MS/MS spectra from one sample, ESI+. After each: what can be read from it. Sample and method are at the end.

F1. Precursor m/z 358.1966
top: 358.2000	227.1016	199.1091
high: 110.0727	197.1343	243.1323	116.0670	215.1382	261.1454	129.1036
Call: Not annotated. Retention 1.8 min.

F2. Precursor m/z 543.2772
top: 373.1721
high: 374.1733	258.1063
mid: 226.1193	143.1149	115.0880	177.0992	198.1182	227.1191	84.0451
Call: Ion C23H39N6O9+, likely [M+H]+ of C23H38N6O9; structure open. Confidence 0.94. Retention 2.0 min.
Structure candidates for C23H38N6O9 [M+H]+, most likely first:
- CCC(C)C(NC(=O)CN)C(=O)N1CCCC1C(=O)NC(CCC(N)=O)C(=O)NC(CCC(=O)O)C(=O)O (in silico) (0.12)
- CC(C)CC(NC(=O)CN)C(=O)N1CCCC1C(=O)NC(CCC(N)=O)C(=O)NC(CCC(=O)O)C(=O)O (in silico) (0.09)
- none of these (0.79)
Fragment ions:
- 373.1721 C20H25N2O5+
- 258.1063 C10H16N3O5+

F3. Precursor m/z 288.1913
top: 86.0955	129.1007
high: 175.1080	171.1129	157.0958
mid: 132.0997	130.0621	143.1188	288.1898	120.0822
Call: Ion C13H26N3O4+, likely [M+H]+ of C13H25N3O4; structure open. Confidence 0.99. Retention 2.1 min.
Structure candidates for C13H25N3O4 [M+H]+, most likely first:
- Gly-Val-Leu, CC(C)CC(NC(=O)C(NC(=O)CN)C(C)C)C(=O)O (0.10)
- Gly-Leu-Val, CC(C)CC(NC(=O)CN)C(=O)NC(C(=O)O)C(C)C (0.08)
- Leu-Gly-Val, CC(C)CC(N)C(=O)NCC(=O)NC(C(=O)O)C(C)C (0.07)
- Gly-Ile-Val, CCC(C)C(NC(=O)CN)C(=O)NC(C(=O)O)C(C)C (0.06)
- Gly-Val-Ile, CCC(C)C(NC(=O)C(NC(=O)CN)C(C)C)C(=O)O (0.05)
- none of these (0.64)
Fragment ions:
- 288.1898 C13H26N3O4+ precursor
- 175.1080 C10H13N3+•
- 157.0958 C7H13N2O2+
- 132.0997 C6H14NO2+
- 129.1007 C6H13N2O+
- 86.0955 C5H12N+

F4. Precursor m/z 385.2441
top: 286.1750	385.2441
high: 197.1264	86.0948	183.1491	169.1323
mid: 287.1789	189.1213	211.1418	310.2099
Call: Ion C18H33N4O5+, likely [M+H]+ of C18H32N4O5; structure open. Confidence 0.97. Retention 2.1 min.
Structure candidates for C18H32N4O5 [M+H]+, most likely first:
- CC(C)CC(NC(=O)C1CCCN1C(=O)C(N)C(C)C)C(=O)NCC(=O)O (in silico) (0.15)
- CCC(C)C(NC(=O)C1CCCN1C(=O)C(N)C(C)C)C(=O)NCC(=O)O (in silico) (0.04)
- none of these (0.81)
Fragment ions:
- 385.2441 C18H33N4O5+ precursor
- 310.2099 C16H28N3O3+ (C2H5NO2 lost)
- 211.1418 C11H19N2O2+
- 197.1264 C10H17N2O2+
- 189.1213 C8H17N2O3+
- 169.1323 C9H17N2O+
- 86.0948 C5H12N+

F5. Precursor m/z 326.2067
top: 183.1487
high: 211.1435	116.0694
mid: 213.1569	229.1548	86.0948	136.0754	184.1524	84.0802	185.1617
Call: Ion C16H28N3O4+, likely [M+H]+ of C16H27N3O4; structure open. Confidence 0.95. Retention 2.1 min.
Structure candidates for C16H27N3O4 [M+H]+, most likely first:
- Pro-Ile-Pro, CCC(C)C(NC(=O)C1CCCN1)C(=O)N1CCCC1C(=O)O (0.47)
- Pro-Leu-Pro, CC(C)CC(NC(=O)C1CCCN1)C(=O)N1CCCC1C(=O)O (0.14)
- none of these (0.39)
Fragment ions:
- 229.1548 C14H19N3+•
- 213.1569 C11H21N2O2+
- 211.1435 C11H19N2O2+
- 183.1487 C10H19N2O+
- 136.0754 C8H10NO+
- 116.0694 C5H10NO2+
- 86.0948 C5H12N+
- 84.0802 C5H10N+

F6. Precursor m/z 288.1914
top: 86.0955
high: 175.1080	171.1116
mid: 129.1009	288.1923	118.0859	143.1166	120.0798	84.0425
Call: Ion C13H26N3O4+, likely [M+H]+ of C13H25N3O4; structure open. Confidence 0.98. Retention 2.1 min.
Structure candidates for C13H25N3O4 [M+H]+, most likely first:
- Leu-Gly-Val, CC(C)CC(N)C(=O)NCC(=O)NC(C(=O)O)C(C)C (0.28)
- Ile-Gly-Val, CCC(C)C(N)C(=O)NCC(=O)NC(C(=O)O)C(C)C (0.17)
- none of these (0.55)
Fragment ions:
- 288.1923 C13H26N3O4+ precursor
- 175.1080 C10H13N3+•
- 171.1116 C8H15N2O2+
- 143.1166 C7H15N2O+
- 129.1009 C6H13N2O+
- 120.0798 C8H10N+
- 118.0859 C5H12NO2+
- 86.0955 C5H12N+
- 84.0425 C4H6NO+

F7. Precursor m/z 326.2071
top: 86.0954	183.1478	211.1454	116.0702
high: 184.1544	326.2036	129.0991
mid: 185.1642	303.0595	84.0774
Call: Ion C16H28N3O4+, likely [M+H]+ of C16H27N3O4; structure open. Confidence 0.94. Retention 2.1 min.
Structure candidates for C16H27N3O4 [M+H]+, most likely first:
- Pro-Ile-Pro, CCC(C)C(NC(=O)C1CCCN1)C(=O)N1CCCC1C(=O)O (0.21)
- Pro-Leu-Pro, CC(C)CC(NC(=O)C1CCCN1)C(=O)N1CCCC1C(=O)O (0.11)
- Ile-Pro-Pro, CCC(C)C(N)C(=O)N1CCCC1C(=O)N1CCCC1C(=O)O (0.07)
- none of these (0.61)
Fragment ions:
- 326.2036 C16H28N3O4+ precursor
- 185.1642 C10H21N2O+
- 183.1478 C10H19N2O+
- 116.0702 C5H10NO2+
- 86.0954 C5H12N+

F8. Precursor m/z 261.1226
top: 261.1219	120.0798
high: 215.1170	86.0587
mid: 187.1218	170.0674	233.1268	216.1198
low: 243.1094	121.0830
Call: [M+H]+ of C14H16N2O3. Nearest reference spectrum cyclo(-L-Phe-D-6-Hyp), O=C1C(Cc2ccccc2)NC(=O)C2(O)CCCN12; the fit is partial, so an isomer is as likely. The spectrum does not separate it from cyclo(Phe-4-Hyp) (O=C1NC(Cc2ccccc2)C(=O)N2CC(O)CC12). Retention 2.3 min.
Fragment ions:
- 261.1219 C14H17N2O3+ precursor
- 243.1094 C14H15N2O2+ (H2O lost)
- 233.1268 C13H17N2O2+ (CO lost)
- 215.1170 C13H15N2O+ (CH2O2 lost)
- 187.1218 C12H15N2+ (C2H2O3 lost)
- 120.0798 C8H10N+
- 86.0587 C4H8NO+

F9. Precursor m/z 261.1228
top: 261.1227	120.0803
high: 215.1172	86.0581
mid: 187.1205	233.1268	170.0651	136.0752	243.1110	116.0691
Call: Composition C14H17N2O3+; not identified further. Confidence 1.00. Retention 2.3 min.
Fragment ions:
- 261.1227 C14H17N2O3+ precursor
- 243.1110 C14H15N2O2+ (H2O lost)
- 233.1268 C13H17N2O2+ (CO lost)
- 215.1172 C13H15N2O+ (CH2O2 lost)
- 187.1205 C12H15N2+ (C2H2O3 lost)
- 136.0752 C8H10NO+
- 120.0803 C8H10N+
- 116.0691 C5H10NO2+
- 86.0581 C4H8NO+

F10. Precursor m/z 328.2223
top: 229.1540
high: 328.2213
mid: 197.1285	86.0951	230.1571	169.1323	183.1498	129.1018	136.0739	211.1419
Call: Ion C16H30N3O4+, likely [M+H]+ of C16H29N3O4; structure open. Class: Carboxylic acids and derivatives. Confidence 0.99. Retention 2.3 min.
Structure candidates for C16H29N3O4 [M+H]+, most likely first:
- Diprotin B, CC(C)CC(NC(=O)C1CCCN1C(=O)C(N)C(C)C)C(=O)O (0.44)
- CCC(C)C(NC(=O)C1CCCN1C(=O)C(N)C(C)C)C(=O)O (0.30)
- none of these (0.26)
Fragment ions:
- 328.2213 C16H30N3O4+ precursor
- 229.1540 C11H21N2O3+ (C5H9NO lost)
- 211.1419 C11H19N2O2+
- 169.1323 C9H17N2O+
- 136.0739 C8H10NO+
- 129.1018 C6H13N2O+
- 86.0951 C5H12N+

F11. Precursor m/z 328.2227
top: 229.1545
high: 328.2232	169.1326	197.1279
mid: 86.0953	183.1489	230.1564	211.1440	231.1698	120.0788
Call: Ion C16H30N3O4+, likely [M+H]+ of C16H29N3O4; structure open. Class: Carboxylic acids and derivatives. Confidence 0.99. Retention 2.3 min.
Structure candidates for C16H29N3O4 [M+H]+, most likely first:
- Diprotin B, CC(C)CC(NC(=O)C1CCCN1C(=O)C(N)C(C)C)C(=O)O (0.44)
- CCC(C)C(NC(=O)C1CCCN1C(=O)C(N)C(C)C)C(=O)O (0.30)
- none of these (0.26)
Fragment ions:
- 328.2232 C16H30N3O4+ precursor
- 231.1698 C11H23N2O3+ (C5H7NO lost)
- 197.1279 C10H17N2O2+
- 183.1489 C10H19N2O+
- 169.1326 C9H17N2O+
- 120.0788 C8H10N+
- 86.0953 C5H12N+

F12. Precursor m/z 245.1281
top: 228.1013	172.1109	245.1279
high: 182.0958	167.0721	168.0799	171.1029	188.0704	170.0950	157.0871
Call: Composition C14H17N2O2+; not identified further. Confidence 1.00. Retention 2.3 min.
Fragment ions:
- 245.1279 C14H17N2O2+ precursor
- 228.1013 C14H14NO2+ (NH3 lost)
- 188.0704 C11H10NO2+ (C3H7N lost)
- 182.0958 C13H12N+ (CH5NO2 lost)
- 172.1109 C12H14N+ (C2H3NO2 lost)
- 171.1029 C12H13N+•
- 170.0950 C12H12N+ (C2H5NO2 lost)
- 168.0799 C12H10N+ (C2H7NO2 lost)
- 167.0721 C12H9N+•
- 157.0871 C11H11N+•

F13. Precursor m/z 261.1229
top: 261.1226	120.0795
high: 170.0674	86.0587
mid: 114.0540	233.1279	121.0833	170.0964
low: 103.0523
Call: Tentative: cyclo(Phe-4-Hyp) (C14H16N2O3, [M+H]+), O=C1NC(Cc2ccccc2)C(=O)N2CC(O)CC12, or a close isomer. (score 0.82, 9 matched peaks). Retention 2.3 min.
Fragment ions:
- 261.1226 C14H17N2O3+ precursor
- 233.1279 C13H17N2O2+ (CO lost)
- 170.0674 C7H10N2O3+•
- 120.0795 C8H10N+
- 114.0540 C5H8NO2+
- 103.0523 C8H7+

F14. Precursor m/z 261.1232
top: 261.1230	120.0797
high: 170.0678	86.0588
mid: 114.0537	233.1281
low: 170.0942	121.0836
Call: Level 3: C14H16N2O3 | [M+H]+ | cyclo(Phe-4-Hyp) or isomer | O=C1NC(Cc2ccccc2)C(=O)N2CC(O)CC12. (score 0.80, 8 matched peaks). Retention 2.3 min.
Fragment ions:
- 261.1230 C14H17N2O3+ precursor
- 233.1281 C13H17N2O2+ (CO lost)
- 170.0678 C7H10N2O3+•
- 120.0797 C8H10N+
- 114.0537 C5H8NO2+

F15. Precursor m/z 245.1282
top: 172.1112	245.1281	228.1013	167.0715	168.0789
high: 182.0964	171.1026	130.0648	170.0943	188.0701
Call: Composition C14H17N2O2+; not identified further. Confidence 1.00. Retention 2.4 min.
Fragment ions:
- 245.1281 C14H17N2O2+ precursor
- 228.1013 C14H14NO2+ (NH3 lost)
- 188.0701 C11H10NO2+ (C3H7N lost)
- 172.1112 C12H14N+ (C2H3NO2 lost)
- 171.1026 C12H13N+•
- 170.0943 C12H12N+ (C2H5NO2 lost)
- 168.0789 C12H10N+ (C2H7NO2 lost)
- 167.0715 C12H9N+•
- 130.0648 C9H8N+

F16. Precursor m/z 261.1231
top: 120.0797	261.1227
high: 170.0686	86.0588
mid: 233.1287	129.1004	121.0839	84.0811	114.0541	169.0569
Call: [M+H]+ of C14H16N2O3. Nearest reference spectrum cyclo(Phe-4-Hyp), O=C1NC(Cc2ccccc2)C(=O)N2CC(O)CC12; the fit is partial, so an isomer is as likely. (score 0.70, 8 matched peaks). Retention 2.4 min.
Fragment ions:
- 261.1227 C14H17N2O3+ precursor
- 120.0797 C8H10N+
- 114.0541 C5H8NO2+

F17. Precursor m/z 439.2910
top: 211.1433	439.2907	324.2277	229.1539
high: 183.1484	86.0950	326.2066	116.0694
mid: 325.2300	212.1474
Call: Ion C22H39N4O5+, likely [M+H]+ of C22H38N4O5; structure open. Confidence 0.99. Retention 2.6 min.
Structure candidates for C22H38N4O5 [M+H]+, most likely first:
- CC(C)CC(N)C(=O)N1CCCC1C(=O)NC(CC(C)C)C(=O)N1CCCC1C(=O)O (in silico) (0.07)
- CCC(C)C(N)C(=O)N1CCCC1C(=O)NC(CC(C)C)C(=O)N1CCCC1C(=O)O (in silico) (0.04)
- CCC(C)C(NC(=O)C1CCCN1C(=O)C(N)CC(C)C)C(=O)N1CCCC1C(=O)O (in silico) (0.03)
- none of these (0.86)
Fragment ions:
- 439.2907 C22H39N4O5+ precursor
- 229.1539 C11H21N2O3+
- 211.1433 C11H19N2O2+
- 183.1484 C10H19N2O+
- 116.0694 C5H10NO2+
- 86.0950 C5H12N+

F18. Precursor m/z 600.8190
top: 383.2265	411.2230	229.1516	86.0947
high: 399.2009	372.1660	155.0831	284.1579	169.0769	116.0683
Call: Unknown. Retention 3.0 min.

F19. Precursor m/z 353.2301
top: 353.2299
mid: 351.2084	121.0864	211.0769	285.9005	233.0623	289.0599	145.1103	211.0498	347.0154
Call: Unassigned. Retention 3.2 min.

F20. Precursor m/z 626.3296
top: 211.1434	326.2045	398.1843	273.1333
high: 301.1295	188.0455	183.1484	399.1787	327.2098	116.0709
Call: Ion C31H44N7O7+, likely [M+H]+ of C31H43N7O7; structure open. Class: Carboxylic acids and derivatives. Confidence 0.92. Retention 3.3 min.
Fragment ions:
- 399.1787 C23H27O6+
- 273.1333 C14H17N4O2+
- 211.1434 C11H19N2O2+
- 188.0455 C11H8O3+•
- 183.1484 C10H19N2O+

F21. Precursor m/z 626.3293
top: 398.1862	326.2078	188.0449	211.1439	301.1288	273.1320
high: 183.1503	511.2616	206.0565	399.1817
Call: Ion C31H44N7O7+, likely [M+H]+ of C31H43N7O7; structure open. Confidence 0.92. Retention 3.3 min.
Fragment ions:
- 399.1817 C17H27N4O7+
- 398.1862 C18H28N3O7+
- 211.1439 C11H19N2O2+

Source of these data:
Source given for the study: Homo sapiens
Acquired on: maXis
Run details: strain: Klebsiella sp. MS 92-3; extract: SPE, 100% methanol elution; material: culture supernatant; setting: aerobic; medium: brain heart infusion broth; method: C18 reverse phase, positive ESI, maXis Impact HD
Title: HMP cultures full set
